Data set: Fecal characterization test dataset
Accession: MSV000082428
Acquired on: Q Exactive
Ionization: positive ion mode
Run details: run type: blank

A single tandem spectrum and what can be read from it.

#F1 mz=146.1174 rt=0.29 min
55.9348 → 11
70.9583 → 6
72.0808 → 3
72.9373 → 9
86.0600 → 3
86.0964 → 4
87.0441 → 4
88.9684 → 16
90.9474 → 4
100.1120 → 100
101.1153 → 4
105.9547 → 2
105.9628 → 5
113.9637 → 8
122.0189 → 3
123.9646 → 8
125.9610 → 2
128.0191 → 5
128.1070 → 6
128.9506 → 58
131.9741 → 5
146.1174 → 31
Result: The ion is C7H16NO2+.
Annotated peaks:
- 146.1174 C7H16NO2+ (precursor)
- 128.1070 C7H14NO+
- 100.1120 C6H14N+
- 87.0441 C4H7O2+
- 86.0964 C5H12N+
